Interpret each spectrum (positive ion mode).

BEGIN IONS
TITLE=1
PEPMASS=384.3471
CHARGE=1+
264.269 999 C18H34N+
368.353 230
265.272 212
252.269 179 C17H34N+
95.086 155 C7H11+
116.107 112 C6H14NO+
270.280 111 C17H36NO+
109.101 102 C8H13+
81.070 96 C6H9+
282.279 84 C18H36NO+
67.055 82 C5H7+
90.977 81
97.123 67
230.180 64
END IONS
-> Lipid Cer 23:1;O2 (C23H45NO3, [M+H]+); chains and positions are not fixed. Elutes at 6.5 min.

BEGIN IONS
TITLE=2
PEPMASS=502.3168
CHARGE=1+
133.102 999 C10H13+
149.096 255 C10H13O+
171.102 194 C9H15O3+
134.105 122
189.112 112 C9H17O4+
111.081 106 C7H11O+
153.091 94 C9H13O2+
127.076 89 C7H11O2+
57.071 80 C4H9+
85.065 80 C5H9O+
81.070 65 C6H9+
91.054 58 C7H7+
147.081 51 C10H11O+
95.086 49 C7H11+
END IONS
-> The ion is C29H44NO6+. Elutes at 6.4 min.

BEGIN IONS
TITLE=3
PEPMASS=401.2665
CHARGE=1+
401.266 999 precursor
125.021 162 C4H6NaO3+
113.060 31 C6H9O2+
128.954 22
299.235 17 C19H32NaO+
341.245 10 C21H34NaO2+
95.086 9 C7H11+
109.101 8 C8H13+
81.070 7 C6H9+
69.070 6
79.055 6
126.025 6
300.238 5
67.055 5
END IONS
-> Ion C23H38NaO4+, likely [M+Na]+ of C23H38O4; structure open. Elutes at 6.6 min.
Structure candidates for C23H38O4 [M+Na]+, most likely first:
- 11% Persenone A, CCCCCC=CCC=CCCCCCC=CC(=O)CC(O)COC(C)=O
- 8% CCC=CC=CC=CCCCCCCCCC1(C)CC(C)(CC(=O)O)OO1
- 81% none of these

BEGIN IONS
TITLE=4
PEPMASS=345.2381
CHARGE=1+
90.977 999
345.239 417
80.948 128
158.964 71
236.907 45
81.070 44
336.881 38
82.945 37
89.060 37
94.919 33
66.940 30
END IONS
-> Unassigned. Elutes at 6.4 min.

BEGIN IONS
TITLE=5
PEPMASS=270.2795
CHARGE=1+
270.279 999 precursor
158.154 230 C9H20NO+
57.070 197 C4H9+
71.086 159 C5H11+
135.003 127
192.139 57
134.019 46
91.891 42
123.081 33
116.107 32 C6H14NO+
228.997 32
183.944 31
100.075 28 C5H10NO+
END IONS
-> Ion C17H36NO+, likely [M+H]+ of C17H35NO; structure open. Elutes at 6.7 min.
Structure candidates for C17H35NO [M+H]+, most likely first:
- 14% N-octylnonanamide, CCCCCCCCNC(=O)CCCCCCCC
- 12% N,N-bis(2-ethylhexyl)formamide, CCCCC(CC)CN(C=O)CC(CC)CCCC
- 4% N,N-dioctylformamide, CCCCCCCCN(C=O)CCCCCCCC
- 4% 7-methyl-N-octyloctanamide, CCCCCCCCNC(=O)CCCCCC(C)C
- 66% none of these

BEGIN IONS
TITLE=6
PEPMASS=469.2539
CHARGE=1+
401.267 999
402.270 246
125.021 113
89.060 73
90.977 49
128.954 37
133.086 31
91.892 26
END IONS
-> Not annotated. Elutes at 6.6 min.

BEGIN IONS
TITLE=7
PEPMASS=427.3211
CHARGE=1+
427.321 999 precursor
381.316 407 C27H41O+
273.221 196 C19H29O+
382.318 122
90.977 111
123.117 74 C9H15+
95.086 73 C7H11+
109.101 70 C8H13+
318.819 70
81.070 69 C6H9+
411.298 64
91.891 64
57.070 60 C4H9+
66.902 58
END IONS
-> The ion is C28H43O3+. Elutes at 6.7 min.

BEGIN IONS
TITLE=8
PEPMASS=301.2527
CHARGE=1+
95.049 999 C6H7O+
81.034 751 C5H5O+
67.055 475 C5H7+
81.070 374 C6H9+
95.086 284 C7H11+
93.070 218 C7H9+
90.977 212
107.049 184 C7H7O+
69.070 182 C5H9+
109.101 170 C8H13+
121.101 150 C9H13+
79.054 139 C6H7+
55.055 136 C4H7+
91.054 134 C7H7+
END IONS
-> The ion is C21H33O+. Elutes at 6.5 min.
Structure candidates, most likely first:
- 44% 2-[(1E,8Z,11Z)-heptadeca-1,8,11-trienyl]furan, CCCCCC=CCC=CCCCCCC=Cc1ccco1 as [M+H]+
- 9% 1,4-Epoxy-16-hydroxyheneicos-1,3,12,14-tetraene, CCCCCC(O)C=CC=CCCCCCCCc1ccco1 as [M+H-H2O]+
- 47% none of these

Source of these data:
Organism or sample type: Homo sapiens
Instrument: Q Exactive
Study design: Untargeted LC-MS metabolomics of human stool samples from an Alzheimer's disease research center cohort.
This injection: material: stool
Project: U19 Stanford ADRC Samples
Repository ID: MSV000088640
